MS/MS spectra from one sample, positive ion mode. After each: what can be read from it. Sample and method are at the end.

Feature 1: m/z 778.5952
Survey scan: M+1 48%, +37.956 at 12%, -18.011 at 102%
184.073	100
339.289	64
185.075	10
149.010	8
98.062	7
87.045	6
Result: C42H85NO9P+; most likely C42H84NO9P as [M+H]+. No structure assigned. Class: Glycerophospholipids. Retention time: 15.1 min. CE 30.
Fragment ions: 87.045 C4H7O2+ | 184.073 C5H15NO4P+ | 339.289 C21H39O3+

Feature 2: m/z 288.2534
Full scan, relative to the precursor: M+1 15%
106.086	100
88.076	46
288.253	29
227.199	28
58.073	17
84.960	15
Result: [M+H]+ of C16H33NO3: Lauryl diethanolamide, CCCCCCCCCCCC(=O)N(CCO)CCO, or an isomer much like it. Class: Fatty Acyls. Retention time: 15.1 min. CE 30.
Possible structures for C16H33NO3 [M+H]+ (probability): Lauryl diethanolamide, CCCCCCCCCCCC(=O)N(CCO)CCO (0.16) | other (0.84)
Fragment ions: 88.076 C4H10NO+ | 106.086 C4H12NO2+ | 227.199 C14H27O2+ loss of C2H7NO | 288.253 C16H34NO3+ precursor

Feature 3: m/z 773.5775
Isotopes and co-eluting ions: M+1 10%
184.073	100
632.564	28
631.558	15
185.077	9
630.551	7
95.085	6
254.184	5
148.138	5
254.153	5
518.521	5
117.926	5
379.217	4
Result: No confident match or formula. Retention time: 15.1 min. CE 30.

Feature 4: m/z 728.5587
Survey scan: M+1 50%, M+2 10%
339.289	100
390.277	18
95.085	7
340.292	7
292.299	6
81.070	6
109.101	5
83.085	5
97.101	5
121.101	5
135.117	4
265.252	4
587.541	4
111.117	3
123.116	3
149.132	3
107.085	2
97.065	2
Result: C41H79NO7P+; most likely C41H78NO7P as [M+H]+. No structure assigned. Class: Glycerophospholipids. Retention time: 15.1 min. CE 30.
Fragment ions: 81.070 C6H9+ | 83.085 C6H11+ | 95.085 C7H11+ | 97.101 C7H13+ | 109.101 C8H13+ | 121.101 C9H13+ | 135.117 C10H15+ | 292.299 C20H38N+ | 339.289 C21H39O3+ | 390.277 C20H41NO4P+

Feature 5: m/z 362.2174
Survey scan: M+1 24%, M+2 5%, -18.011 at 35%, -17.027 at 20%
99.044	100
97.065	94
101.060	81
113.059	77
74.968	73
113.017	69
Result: Ion formula C17H32NO7+; adduct and structure open. Retention time: 15.1 min. CE 30.
Possible structures for C17H28O7 [M+NH4]+ (probability): [6-oxo-6-(2-prop-2-enoyloxyethoxy)hexyl] 6-hydroxyhexanoate, C=CC(=O)OCCOC(=O)CCCCCOC(=O)CCCCCO (0.11) | C=CC(=O)OCCCOC(C1COC(C)(C)O1)C1COC(C)(C)O1 (0.04) | other (0.85)
Fragment ions: 97.065 C6H9O+ | 99.044 C5H7O2+ | 101.060 C5H9O2+ | 113.059 C6H9O2+

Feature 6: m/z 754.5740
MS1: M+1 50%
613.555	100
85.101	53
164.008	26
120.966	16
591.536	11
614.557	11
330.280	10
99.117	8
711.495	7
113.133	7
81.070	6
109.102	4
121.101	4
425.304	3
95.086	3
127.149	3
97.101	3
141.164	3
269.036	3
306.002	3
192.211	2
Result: C43H81NO7P+; most likely C43H80NO7P as [M+H]+. No structure assigned. Class: Glycerophospholipids. Retention time: 15.0 min. CE 30.
Fragment ions: 81.070 C6H9+ | 85.101 C6H13+ | 99.117 C7H15+ | 109.102 C8H13+ | 113.133 C8H17+ | 121.101 C9H13+ | 591.536 C41H69NO+• | 613.555 C41H73O3+

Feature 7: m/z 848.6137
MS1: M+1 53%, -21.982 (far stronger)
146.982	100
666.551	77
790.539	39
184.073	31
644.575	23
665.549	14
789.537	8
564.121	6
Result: Best ion formula, uncertain: C47H88NNaO8P+. Retention time: 15.1 min. CE 30.
Fragment ions: 146.982 C2H5NaO4P+ | 665.549 C44H73O4+ | 789.537 C44H79NaO8P+ loss of C3H9N

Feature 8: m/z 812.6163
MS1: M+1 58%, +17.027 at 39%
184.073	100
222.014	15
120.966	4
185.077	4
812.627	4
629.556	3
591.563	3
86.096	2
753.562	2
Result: Lipid: PC 38:3 (C46H86NO8P, [M+H]+). Retention time: 15.0 min. CE 30.
Fragment ions: 184.073 C5H15NO4P+

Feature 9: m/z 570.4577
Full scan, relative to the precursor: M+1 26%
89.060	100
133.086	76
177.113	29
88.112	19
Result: C29H64NO9+; most likely C29H60O9 as [M+NH4]+. No structure assigned. Retention time: 15.1 min. CE 30.
Possible structures for C29H60O9 [M+NH4]+ (probability): CCCCCCCCCCCC(C)OCCOCCOCCOCCOCCOCCOCCOCCO (0.26) | CCCCCCCCCCCCCOCCOCCOCCOCCOCCOCCOCCOCCO (0.14) | CCCCCCCCCCC(CC)OCCOCCOCCOCCOCCOCCOCCOCCO (in silico) (0.04) | CCCCCCC(CCCCCC)OCCOCCOCCOCCOCCOCCOCCOCCO (in silico) (0.03) | other (0.53)
Fragment ions: 89.060 C4H9O2+ | 133.086 C6H13O3+ | 177.113 C8H17O4+

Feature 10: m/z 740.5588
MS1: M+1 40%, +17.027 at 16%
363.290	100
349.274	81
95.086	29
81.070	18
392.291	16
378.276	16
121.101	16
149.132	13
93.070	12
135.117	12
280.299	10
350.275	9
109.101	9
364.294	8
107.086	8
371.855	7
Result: Ion formula C42H79NO7P+; adduct and structure open. Class: Glycerophospholipids. Retention time: 15.1 min. CE 30.
Fragment ions: 81.070 C6H9+ | 93.070 C7H9+ | 95.086 C7H11+ | 107.086 C8H11+ | 109.101 C8H13+ | 121.101 C9H13+ | 135.117 C10H15+ | 149.132 C11H17+ | 280.299 C19H38N+ | 349.274 C22H37O3+ | 378.276 C19H41NO4P+ | 392.291 C20H43NO4P+

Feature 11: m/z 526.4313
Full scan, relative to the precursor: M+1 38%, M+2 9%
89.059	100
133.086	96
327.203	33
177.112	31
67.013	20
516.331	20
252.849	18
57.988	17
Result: C27H60NO8+; most likely C27H56O8 as [M+NH4]+. No structure assigned. Class: Organooxygen compounds. Retention time: 15.1 min. CE 30.
Possible structures for C27H56O8 [M+NH4]+ (probability): CCCCCCCCCCCCCOCCOCCOCCOCCOCCOCCOCCO (0.19) | CCCCCCCCCCCC(C)OCCOCCOCCOCCOCCOCCOCCO (in silico) (0.10) | other (0.71)

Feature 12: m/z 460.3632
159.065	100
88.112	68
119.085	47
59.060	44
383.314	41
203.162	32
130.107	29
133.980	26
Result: Ion formula C25H50NO6+; adduct and structure open. Class: Glycerolipids. Retention time: 15.1 min. CE 30.
Fragment ions: 119.085 C9H11+ | 159.065 C7H11O4+ | 383.314 C23H43O4+ loss of C2H7NO2

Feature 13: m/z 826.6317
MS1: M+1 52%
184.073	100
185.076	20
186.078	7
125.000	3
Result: C47H89NO8P+; most likely C47H88NO8P as [M+H]+. No structure assigned. Class: Glycerophospholipids. Retention time: 15.1 min. CE 30.
Fragment ions: 184.073 C5H15NO4P+

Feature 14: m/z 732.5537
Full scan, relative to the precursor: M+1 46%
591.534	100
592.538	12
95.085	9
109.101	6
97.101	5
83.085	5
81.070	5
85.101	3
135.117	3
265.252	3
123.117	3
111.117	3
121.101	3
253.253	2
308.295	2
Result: Lipid: PE 35:1 (C40H78NO8P, [M+H]+). Only the total of carbons and double bonds is known. Retention time: 15.1 min. CE 30.
Fragment ions: 81.070 C6H9+ | 83.085 C6H11+ | 95.085 C7H11+ | 97.101 C7H13+ | 109.101 C8H13+ | 591.534 C38H71O4+

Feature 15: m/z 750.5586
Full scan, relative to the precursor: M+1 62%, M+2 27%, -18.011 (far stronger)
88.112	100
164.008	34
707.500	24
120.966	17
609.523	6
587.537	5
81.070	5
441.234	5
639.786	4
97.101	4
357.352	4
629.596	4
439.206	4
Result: No confident match or formula. Retention time: 15.0 min. CE 30.

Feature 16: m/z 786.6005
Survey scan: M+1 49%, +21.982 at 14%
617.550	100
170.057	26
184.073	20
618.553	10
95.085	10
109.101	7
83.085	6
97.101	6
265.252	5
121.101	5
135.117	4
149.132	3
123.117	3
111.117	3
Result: Ion formula C44H85NO8P+; adduct and structure open. Class: Glycerophospholipids. Retention time: 15.0 min. CE 30.
Fragment ions: 83.085 C6H11+ | 95.085 C7H11+ | 97.101 C7H13+ | 109.101 C8H13+ | 121.101 C9H13+ | 135.117 C10H15+ | 170.057 C4H13NO4P+ | 184.073 C5H15NO4P+ | 265.252 C18H33O+ | 617.550 C40H73O4+

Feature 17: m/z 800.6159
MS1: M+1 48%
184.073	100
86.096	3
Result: C45H87NO8P+; most likely C45H86NO8P as [M+H]+. No structure assigned. Class: Glycerophospholipids. Retention time: 15.1 min. CE 30.
Fragment ions: 184.073 C5H15NO4P+

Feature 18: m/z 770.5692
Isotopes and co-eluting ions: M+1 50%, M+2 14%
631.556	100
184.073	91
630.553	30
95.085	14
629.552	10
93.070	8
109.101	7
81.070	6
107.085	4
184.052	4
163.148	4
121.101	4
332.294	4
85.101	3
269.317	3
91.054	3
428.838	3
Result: Ion formula C43H81NO8P+; adduct and structure open. Retention time: 15.0 min. CE 30.
Fragment ions: 81.070 C6H9+ | 93.070 C7H9+ | 95.085 C7H11+ | 107.085 C8H11+ | 109.101 C8H13+ | 184.073 C5H15NO4P+

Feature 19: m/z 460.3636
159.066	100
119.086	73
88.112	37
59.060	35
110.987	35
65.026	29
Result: Ion formula C25H50NO6+; adduct and structure open. Class: Glycerolipids. Retention time: 15.0 min. CE 30.
Fragment ions: 119.086 C9H11+ | 159.066 C7H11O4+

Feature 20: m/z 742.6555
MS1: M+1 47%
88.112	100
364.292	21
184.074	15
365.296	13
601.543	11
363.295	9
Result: Unknown. Retention time: 15.0 min. CE 30.

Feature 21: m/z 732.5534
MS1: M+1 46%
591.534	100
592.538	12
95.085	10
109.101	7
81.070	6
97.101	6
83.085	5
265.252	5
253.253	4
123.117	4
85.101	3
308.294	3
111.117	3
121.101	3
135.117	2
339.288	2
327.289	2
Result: [M+H]+ of PE 35:1, C40H78NO8P (rule-based lipid annotation). Retention time: 15.0 min. CE 30.
Fragment ions: 81.070 C6H9+ | 83.085 C6H11+ | 95.085 C7H11+ | 97.101 C7H13+ | 109.101 C8H13+ | 265.252 C18H33O+ | 591.534 C38H71O4+

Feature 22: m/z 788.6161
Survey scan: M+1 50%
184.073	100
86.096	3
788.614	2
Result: C44H87NO8P+; most likely C44H86NO8P as [M+H]+. No structure assigned. Class: Glycerophospholipids. Retention time: 15.0 min. CE 30.
Fragment ions: 184.073 C5H15NO4P+ | 788.614 C44H87NO8P+ precursor

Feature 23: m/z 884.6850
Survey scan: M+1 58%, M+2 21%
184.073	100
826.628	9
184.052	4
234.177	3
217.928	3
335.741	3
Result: No annotation. Retention time: 15.1 min. CE 30.

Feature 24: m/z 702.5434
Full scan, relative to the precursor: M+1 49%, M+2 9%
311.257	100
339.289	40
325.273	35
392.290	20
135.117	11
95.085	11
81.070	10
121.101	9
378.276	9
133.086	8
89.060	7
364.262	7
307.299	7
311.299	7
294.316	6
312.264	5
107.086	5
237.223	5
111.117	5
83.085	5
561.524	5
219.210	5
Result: Ion formula C39H77NO7P+; adduct and structure open. Class: Glycerophospholipids. Retention time: 15.1 min. CE 30.
Fragment ions: 81.070 C6H9+ | 83.085 C6H11+ | 95.085 C7H11+ | 107.086 C8H11+ | 111.117 C8H15+ | 121.101 C9H13+ | 135.117 C10H15+ | 219.210 C16H27+ | 307.299 C21H39O+ | 311.257 C19H35O3+ | 325.273 C20H37O3+ | 339.289 C21H39O3+ | 364.262 C18H39NO4P+ | 378.276 C19H41NO4P+ | 561.524 C37H69O3+

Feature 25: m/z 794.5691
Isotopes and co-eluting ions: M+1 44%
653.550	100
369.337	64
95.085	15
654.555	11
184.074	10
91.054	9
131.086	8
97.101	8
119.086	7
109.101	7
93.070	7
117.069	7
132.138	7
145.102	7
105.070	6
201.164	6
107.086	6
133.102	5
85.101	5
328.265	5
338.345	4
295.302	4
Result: Ion formula C45H81NO8P+; adduct and structure open. Class: Glycerophospholipids. Retention time: 15.0 min. CE 30.
Fragment ions: 85.101 C6H13+ | 91.054 C7H7+ | 93.070 C7H9+ | 95.085 C7H11+ | 97.101 C7H13+ | 105.070 C8H9+ | 107.086 C8H11+ | 109.101 C8H13+ | 117.069 C9H9+ | 119.086 C9H11+ | 131.086 C10H11+ | 132.138 C7H18NO+ | 133.102 C10H13+ | 145.102 C11H13+ | 184.074 C5H15NO4P+ | 201.164 C15H21+ | 653.550 C43H73O4+

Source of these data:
Instrument: Thermo Orbitrap ID-X Tribrid
Method: positive mode lipidomics, C18
Run type: pooled QC
Sample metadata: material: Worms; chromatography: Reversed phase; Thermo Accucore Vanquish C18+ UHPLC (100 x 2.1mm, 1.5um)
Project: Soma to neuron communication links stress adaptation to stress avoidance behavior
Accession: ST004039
